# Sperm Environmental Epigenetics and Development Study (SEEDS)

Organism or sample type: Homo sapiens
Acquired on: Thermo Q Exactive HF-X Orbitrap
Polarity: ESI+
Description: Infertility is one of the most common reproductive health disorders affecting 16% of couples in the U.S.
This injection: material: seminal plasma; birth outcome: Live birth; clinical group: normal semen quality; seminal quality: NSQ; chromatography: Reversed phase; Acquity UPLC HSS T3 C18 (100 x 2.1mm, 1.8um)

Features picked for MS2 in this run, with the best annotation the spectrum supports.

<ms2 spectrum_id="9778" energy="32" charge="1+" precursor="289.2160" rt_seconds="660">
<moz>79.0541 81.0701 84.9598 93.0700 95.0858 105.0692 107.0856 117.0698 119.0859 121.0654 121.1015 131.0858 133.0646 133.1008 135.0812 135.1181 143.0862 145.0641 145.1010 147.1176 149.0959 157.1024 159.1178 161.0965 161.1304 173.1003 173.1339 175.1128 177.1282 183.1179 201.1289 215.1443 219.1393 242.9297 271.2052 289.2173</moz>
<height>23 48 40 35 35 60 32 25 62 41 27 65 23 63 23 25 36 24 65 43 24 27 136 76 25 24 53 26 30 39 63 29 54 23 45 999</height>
<assignment>"C6H7+" "C6H9+" "" "C7H9+" "C7H11+" "C8H9+" "C8H11+" "C9H9+" "C9H11+" "C8H9O+" "C9H13+" "C10H11+" "C9H9O+" "C10H13+" "C9H11O+" "" "C11H11+" "C10H9O+" "C11H13+" "C11H15+" "C10H13O+" "" "C12H15+" "C11H13O+" "" "" "" "C12H15O+" "C12H17O+" "" "" "" "" "" "C19H27O+" "C19H29O2+ precursor"</assignment>
</ms2>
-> The ion is C19H29O2+.

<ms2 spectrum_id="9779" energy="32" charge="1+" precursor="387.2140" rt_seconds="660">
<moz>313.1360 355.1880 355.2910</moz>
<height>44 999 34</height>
<assignment>"" "C20H28NaO4+" ""</assignment>
</ms2>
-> The ion is C21H32NaO5+. Another ion of the same compound would help confirm this.

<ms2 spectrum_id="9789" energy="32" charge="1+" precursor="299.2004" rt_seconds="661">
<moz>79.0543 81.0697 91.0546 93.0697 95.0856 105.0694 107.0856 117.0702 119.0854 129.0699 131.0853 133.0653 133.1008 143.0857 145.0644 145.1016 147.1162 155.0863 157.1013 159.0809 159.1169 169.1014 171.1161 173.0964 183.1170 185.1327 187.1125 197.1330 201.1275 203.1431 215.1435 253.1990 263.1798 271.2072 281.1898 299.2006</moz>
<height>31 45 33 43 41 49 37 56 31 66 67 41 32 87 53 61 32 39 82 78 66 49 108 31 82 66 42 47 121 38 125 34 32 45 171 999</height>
<assignment>"C6H7+" "C6H9+" "C7H7+" "C7H9+" "C7H11+" "C8H9+" "C8H11+" "C9H9+" "C9H11+" "C10H9+" "C10H11+" "C9H9O+" "C10H13+" "C11H11+" "C10H9O+" "C11H13+" "C11H15+" "C12H11+" "C12H13+" "C11H11O+" "C12H15+" "C13H13+" "C13H15+" "C12H13O+" "C14H15+" "C14H17+" "C13H15O+" "C15H17+" "C14H17O+" "C14H19O+" "C15H19O+" "" "C20H23+" "" "C20H25O+" "C20H27O2+ precursor"</assignment>
</ms2>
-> The ion is C20H27O2+.

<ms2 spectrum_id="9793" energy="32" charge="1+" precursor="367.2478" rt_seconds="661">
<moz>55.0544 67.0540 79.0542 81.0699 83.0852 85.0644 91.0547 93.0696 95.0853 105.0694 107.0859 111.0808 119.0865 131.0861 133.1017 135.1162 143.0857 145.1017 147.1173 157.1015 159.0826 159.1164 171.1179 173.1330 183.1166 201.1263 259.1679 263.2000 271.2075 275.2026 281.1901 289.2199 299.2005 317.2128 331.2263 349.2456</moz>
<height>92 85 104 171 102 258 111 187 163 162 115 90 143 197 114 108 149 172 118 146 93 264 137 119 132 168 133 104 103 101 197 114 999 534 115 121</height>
<assignment>"C4H7+" "C5H7+" "C6H7+" "C6H9+" "C6H11+" "C5H9O+" "C7H7+" "C7H9+" "C7H11+" "C8H9+" "C8H11+" "C7H11O+" "C9H11+" "C10H11+" "C10H13+" "C10H15+" "C11H11+" "C11H13+" "C11H15+" "C12H13+" "" "C12H15+" "C13H15+" "C13H17+" "C14H15+" "" "" "C17H27O2+" "" "" "C20H25O+" "" "C20H27O2+" "" "C21H31O3+" ""</assignment>
</ms2>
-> The ion is C21H35O5+.

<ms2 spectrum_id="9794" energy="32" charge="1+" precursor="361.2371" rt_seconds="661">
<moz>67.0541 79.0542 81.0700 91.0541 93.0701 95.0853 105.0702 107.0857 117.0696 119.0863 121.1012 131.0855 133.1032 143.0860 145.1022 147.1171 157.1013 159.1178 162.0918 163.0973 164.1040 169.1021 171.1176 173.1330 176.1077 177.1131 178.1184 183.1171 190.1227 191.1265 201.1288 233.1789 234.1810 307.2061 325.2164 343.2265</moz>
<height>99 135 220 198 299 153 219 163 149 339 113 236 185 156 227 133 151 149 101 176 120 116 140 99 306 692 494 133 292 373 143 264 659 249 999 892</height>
<assignment>"C5H7+" "C6H7+" "C6H9+" "C7H7+" "C7H9+" "C7H11+" "C8H9+" "C8H11+" "C9H9+" "C9H11+" "C9H13+" "C10H11+" "" "C11H11+" "C11H13+" "C11H15+" "C12H13+" "C12H15+" "" "C7H15O4+" "" "C13H13+" "C13H15+" "C13H17+" "" "" "" "C14H15+" "" "" "" "" "" "C22H27O+" "C22H29O2+" "C22H31O3+"</assignment>
</ms2>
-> The ion is C22H33O4+.
Structure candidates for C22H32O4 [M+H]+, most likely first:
- Iloprost, CC#CCC(C)C(O)C=CC1C(O)CC2CC(=CCCCC(=O)O)CC21 25%
- other 75%

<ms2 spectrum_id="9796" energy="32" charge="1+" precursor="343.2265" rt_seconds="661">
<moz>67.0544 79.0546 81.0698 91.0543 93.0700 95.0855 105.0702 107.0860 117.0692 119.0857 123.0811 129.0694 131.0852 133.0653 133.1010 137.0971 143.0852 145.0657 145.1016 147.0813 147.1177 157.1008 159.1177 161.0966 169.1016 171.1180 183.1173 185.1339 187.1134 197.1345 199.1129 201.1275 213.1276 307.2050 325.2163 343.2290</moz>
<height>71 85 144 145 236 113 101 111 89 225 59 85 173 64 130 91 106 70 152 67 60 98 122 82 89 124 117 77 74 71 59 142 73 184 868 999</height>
<assignment>"C5H7+" "C6H7+" "C6H9+" "C7H7+" "C7H9+" "C7H11+" "C8H9+" "C8H11+" "C9H9+" "C9H11+" "C8H11O+" "C10H9+" "C10H11+" "C9H9O+" "C10H13+" "C9H13O+" "C11H11+" "C10H9O+" "C11H13+" "C10H11O+" "C11H15+" "C12H13+" "C12H15+" "C11H13O+" "C13H13+" "" "C14H15+" "" "" "" "" "C14H17O+" "C15H17O+" "C22H27O+" "C22H29O2+" "C22H31O3+ precursor"</assignment>
</ms2>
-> The ion is C22H31O3+.

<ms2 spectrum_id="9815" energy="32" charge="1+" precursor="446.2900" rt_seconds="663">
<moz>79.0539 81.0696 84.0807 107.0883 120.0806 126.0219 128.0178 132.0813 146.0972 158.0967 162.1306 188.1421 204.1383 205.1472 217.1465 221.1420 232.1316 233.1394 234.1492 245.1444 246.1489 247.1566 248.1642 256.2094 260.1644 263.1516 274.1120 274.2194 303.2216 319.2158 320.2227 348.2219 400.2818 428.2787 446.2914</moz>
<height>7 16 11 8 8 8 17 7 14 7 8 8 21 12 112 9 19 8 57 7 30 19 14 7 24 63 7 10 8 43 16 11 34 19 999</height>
<assignment>"C6H7+" "C6H9+" "C5H10N+" "" "C8H10N+" "" "" "C9H10N+" "C10H12N+" "C11H12N+" "" "" "C13H18NO+" "C13H19NO+•" "C14H19NO+•" "" "" "C11H21O5+" "C14H20NO2+" "" "C15H20NO2+" "C15H21NO2+•" "C15H22NO2+" "" "C16H22NO2+" "C15H21NO3+•" "" "" "" "" "C19H30NO3+" "" "" "C26H38NO4+" "C26H40NO5+ precursor"</assignment>
</ms2>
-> The ion is C26H40NO5+.

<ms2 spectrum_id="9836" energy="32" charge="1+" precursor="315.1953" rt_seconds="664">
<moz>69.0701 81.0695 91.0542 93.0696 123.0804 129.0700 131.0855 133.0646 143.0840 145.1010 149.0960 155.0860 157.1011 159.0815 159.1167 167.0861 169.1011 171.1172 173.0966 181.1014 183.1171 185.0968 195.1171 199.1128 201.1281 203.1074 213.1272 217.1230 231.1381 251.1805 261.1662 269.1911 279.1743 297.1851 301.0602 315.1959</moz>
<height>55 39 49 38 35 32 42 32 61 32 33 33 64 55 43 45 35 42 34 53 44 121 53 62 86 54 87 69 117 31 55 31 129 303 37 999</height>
<assignment>"C5H9+" "C6H9+" "C7H7+" "C7H9+" "C8H11O+" "C10H9+" "C10H11+" "C9H9O+" "" "C11H13+" "C10H13O+" "C12H11+" "C12H13+" "C11H11O+" "C12H15+" "C13H11+" "C13H13+" "C13H15+" "C12H13O+" "C14H13+" "C14H15+" "C13H13O+" "C15H15+" "C14H15O+" "C14H17O+" "C13H15O2+" "C15H17O+" "C14H17O2+" "C15H19O2+" "C19H23+" "" "C19H25O+" "C20H23O+" "C20H25O2+" "" "C20H27O3+ precursor"</assignment>
</ms2>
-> The ion is C20H27O3+.

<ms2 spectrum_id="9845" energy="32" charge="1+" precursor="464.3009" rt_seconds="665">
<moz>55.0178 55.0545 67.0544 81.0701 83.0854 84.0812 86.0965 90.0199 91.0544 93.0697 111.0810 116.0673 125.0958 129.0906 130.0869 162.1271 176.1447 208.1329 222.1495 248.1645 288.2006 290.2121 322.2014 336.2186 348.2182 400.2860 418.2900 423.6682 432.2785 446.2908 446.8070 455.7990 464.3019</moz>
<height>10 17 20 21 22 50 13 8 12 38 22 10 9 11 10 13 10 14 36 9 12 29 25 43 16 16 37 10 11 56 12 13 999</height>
<assignment>"C3H3O+" "C4H7+" "C5H7+" "C6H9+" "C6H11+" "C5H10N+" "C5H12N+" "" "C7H7+" "C7H9+" "C7H11O+" "" "C8H13O+" "C7H13O2+" "C6H12NO2+" "C11H16N+" "" "C12H18NO2+" "C13H20NO2+" "C15H22NO2+" "" "C18H28NO2+" "C18H28NO4+" "" "C20H30NO4+" "C25H38NO3+" "" "" "" "C26H40NO5+" "" "" "C26H42NO6+ precursor"</assignment>
</ms2>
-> The ion is C26H42NO6+.

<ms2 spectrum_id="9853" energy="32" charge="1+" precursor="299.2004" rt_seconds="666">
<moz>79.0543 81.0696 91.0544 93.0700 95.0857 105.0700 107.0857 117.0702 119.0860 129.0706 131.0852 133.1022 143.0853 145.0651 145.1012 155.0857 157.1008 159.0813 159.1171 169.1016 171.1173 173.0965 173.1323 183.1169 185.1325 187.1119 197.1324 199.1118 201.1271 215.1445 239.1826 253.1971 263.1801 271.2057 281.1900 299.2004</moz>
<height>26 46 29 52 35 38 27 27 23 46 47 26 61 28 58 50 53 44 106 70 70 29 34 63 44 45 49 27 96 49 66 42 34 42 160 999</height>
<assignment>"C6H7+" "C6H9+" "C7H7+" "C7H9+" "C7H11+" "C8H9+" "C8H11+" "C9H9+" "C9H11+" "C10H9+" "C10H11+" "C10H13+" "C11H11+" "C10H9O+" "C11H13+" "C12H11+" "C12H13+" "C11H11O+" "C12H15+" "C13H13+" "C13H15+" "C12H13O+" "C13H17+" "C14H15+" "C14H17+" "C13H15O+" "C15H17+" "C14H15O+" "C14H17O+" "" "" "" "C20H23+" "C19H27O+" "C20H25O+" "C20H27O2+ precursor"</assignment>
</ms2>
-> The ion is C20H27O2+.

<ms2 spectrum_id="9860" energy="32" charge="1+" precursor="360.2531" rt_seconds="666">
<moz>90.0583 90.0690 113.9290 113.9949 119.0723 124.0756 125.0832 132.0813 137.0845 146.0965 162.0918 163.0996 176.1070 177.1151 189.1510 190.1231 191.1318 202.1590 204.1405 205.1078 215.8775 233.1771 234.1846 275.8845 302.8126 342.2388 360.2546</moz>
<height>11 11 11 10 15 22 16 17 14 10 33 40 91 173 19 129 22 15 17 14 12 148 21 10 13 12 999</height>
<assignment>"" "" "" "" "" "C7H10NO+" "" "C9H10N+" "" "C10H12N+" "C10H12NO+" "C10H13NO+•" "C11H14NO+" "" "C13H19N+•" "C12H16NO+" "" "C14H20N+" "" "" "" "C15H23NO+•" "C15H24NO+" "" "" "" "C22H34NO3+ precursor"</assignment>
</ms2>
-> The ion is C22H34NO3+.

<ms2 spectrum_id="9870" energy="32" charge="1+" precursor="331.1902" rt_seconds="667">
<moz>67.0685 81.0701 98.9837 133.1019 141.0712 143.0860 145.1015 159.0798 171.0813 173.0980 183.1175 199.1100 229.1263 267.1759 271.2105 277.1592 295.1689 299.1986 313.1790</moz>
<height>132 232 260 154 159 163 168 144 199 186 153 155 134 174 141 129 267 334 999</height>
<assignment>"" "C6H9+" "" "C10H13+" "" "C11H11+" "C11H13+" "C11H11O+" "C12H11O+" "" "C14H15+" "" "" "" "" "C20H21O+" "C20H23O2+" "" "C20H25O3+"</assignment>
</ms2>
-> The ion is C20H27O4+.

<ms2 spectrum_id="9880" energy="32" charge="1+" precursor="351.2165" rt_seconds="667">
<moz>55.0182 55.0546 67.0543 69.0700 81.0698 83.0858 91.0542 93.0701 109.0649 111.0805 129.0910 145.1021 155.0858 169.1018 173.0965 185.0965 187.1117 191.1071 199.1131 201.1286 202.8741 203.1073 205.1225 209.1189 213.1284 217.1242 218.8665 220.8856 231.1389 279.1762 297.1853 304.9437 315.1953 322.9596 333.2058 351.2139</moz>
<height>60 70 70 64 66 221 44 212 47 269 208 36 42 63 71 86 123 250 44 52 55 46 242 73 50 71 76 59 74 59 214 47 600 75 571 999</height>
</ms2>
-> Unknown.

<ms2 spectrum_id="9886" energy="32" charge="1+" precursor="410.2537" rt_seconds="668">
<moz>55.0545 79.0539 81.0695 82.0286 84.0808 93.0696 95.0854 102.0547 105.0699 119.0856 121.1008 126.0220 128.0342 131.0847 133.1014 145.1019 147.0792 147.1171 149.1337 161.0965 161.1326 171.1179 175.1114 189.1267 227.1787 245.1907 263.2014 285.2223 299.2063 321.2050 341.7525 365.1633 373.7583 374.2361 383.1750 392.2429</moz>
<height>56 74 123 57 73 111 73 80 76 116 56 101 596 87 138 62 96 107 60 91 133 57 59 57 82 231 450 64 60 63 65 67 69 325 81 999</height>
<assignment>"C4H7+" "C6H7+" "C6H9+" "C4H4NO+" "C5H10N+" "C7H9+" "C7H11+" "C4H8NO2+" "C8H9+" "C9H11+" "C9H13+" "" "C5H6NO3+" "C10H11+" "C10H13+" "C11H13+" "" "C11H15+" "" "C11H13O+" "C12H17+" "C13H15+" "C12H15O+" "C13H17O+" "C17H23+" "C17H25O+" "C17H27O2+" "C20H29O+" "" "C19H29O4+" "" "" "" "" "" "C22H34NO5+"</assignment>
</ms2>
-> The ion is C22H36NO6+.

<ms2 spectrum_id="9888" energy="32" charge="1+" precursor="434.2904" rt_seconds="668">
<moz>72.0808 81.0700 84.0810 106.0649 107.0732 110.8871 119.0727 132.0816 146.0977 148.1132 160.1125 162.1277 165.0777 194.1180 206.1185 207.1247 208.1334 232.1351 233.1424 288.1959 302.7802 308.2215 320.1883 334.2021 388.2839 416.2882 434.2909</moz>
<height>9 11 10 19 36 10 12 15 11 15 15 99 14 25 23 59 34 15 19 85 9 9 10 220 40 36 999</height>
<assignment>"C4H10N+" "C6H9+" "C5H10N+" "C7H8N+" "C7H9N+•" "" "" "C9H10N+" "" "" "C11H14N+" "C11H16N+" "" "C11H16NO2+" "C12H16NO2+" "C12H17NO2+•" "C12H18NO2+" "" "" "C18H26NO2+" "" "C18H30NO3+" "" "C19H28NO4+" "C24H38NO3+" "" "C25H40NO5+ precursor"</assignment>
</ms2>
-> The ion is C25H40NO5+.

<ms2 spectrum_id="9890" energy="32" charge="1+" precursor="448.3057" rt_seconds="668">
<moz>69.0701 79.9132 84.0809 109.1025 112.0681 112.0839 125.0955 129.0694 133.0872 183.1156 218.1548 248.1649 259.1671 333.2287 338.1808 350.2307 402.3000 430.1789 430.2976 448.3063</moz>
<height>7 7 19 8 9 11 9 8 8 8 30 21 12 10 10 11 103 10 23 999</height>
<assignment>"C5H9+" "" "C5H10N+" "" "" "" "C8H13O+" "C10H9+" "" "" "C14H20NO+" "C15H22NO2+" "" "" "" "" "C25H40NO3+" "" "" "C26H42NO5+ precursor"</assignment>
</ms2>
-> The ion is C26H42NO5+.

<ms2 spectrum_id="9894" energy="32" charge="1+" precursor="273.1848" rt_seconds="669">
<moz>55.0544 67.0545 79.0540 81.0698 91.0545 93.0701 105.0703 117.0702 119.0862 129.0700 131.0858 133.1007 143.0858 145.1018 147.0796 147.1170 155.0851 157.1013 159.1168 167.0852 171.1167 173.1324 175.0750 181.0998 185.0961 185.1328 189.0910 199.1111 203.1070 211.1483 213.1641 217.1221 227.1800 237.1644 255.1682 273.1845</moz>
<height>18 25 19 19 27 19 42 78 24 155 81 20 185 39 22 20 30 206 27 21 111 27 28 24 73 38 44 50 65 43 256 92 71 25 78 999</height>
<assignment>"C4H7+" "C5H7+" "C6H7+" "C6H9+" "C7H7+" "C7H9+" "C8H9+" "C9H9+" "C9H11+" "C10H9+" "C10H11+" "C10H13+" "C11H11+" "C11H13+" "C10H11O+" "C11H15+" "C12H11+" "C12H13+" "C12H15+" "" "C13H15+" "C13H17+" "C11H11O2+" "" "C13H13O+" "C14H17+" "C12H13O2+" "C14H15O+" "C13H15O2+" "C16H19+" "C16H21+" "C14H17O2+" "C17H23+" "C18H21+" "" "C18H25O2+ precursor"</assignment>
</ms2>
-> The ion is C18H25O2+. Possibly formed in the source.

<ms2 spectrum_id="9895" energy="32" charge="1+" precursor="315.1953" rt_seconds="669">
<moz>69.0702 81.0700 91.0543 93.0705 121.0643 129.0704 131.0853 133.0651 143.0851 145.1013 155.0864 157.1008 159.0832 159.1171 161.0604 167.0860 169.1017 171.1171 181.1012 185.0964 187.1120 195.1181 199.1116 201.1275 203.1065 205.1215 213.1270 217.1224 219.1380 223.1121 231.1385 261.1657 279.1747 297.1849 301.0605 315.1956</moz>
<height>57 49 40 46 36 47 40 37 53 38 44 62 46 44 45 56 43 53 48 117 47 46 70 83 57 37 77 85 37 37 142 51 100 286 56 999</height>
<assignment>"C5H9+" "C6H9+" "C7H7+" "C7H9+" "C8H9O+" "C10H9+" "C10H11+" "C9H9O+" "C11H11+" "C11H13+" "C12H11+" "C12H13+" "" "C12H15+" "C10H9O2+" "C13H11+" "C13H13+" "C13H15+" "C14H13+" "C13H13O+" "C13H15O+" "" "C14H15O+" "C14H17O+" "C13H15O2+" "C13H17O2+" "C15H17O+" "C14H17O2+" "C14H19O2+" "" "C15H19O2+" "" "C20H23O+" "C20H25O2+" "" "C20H27O3+ precursor"</assignment>
</ms2>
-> The ion is C20H27O3+.
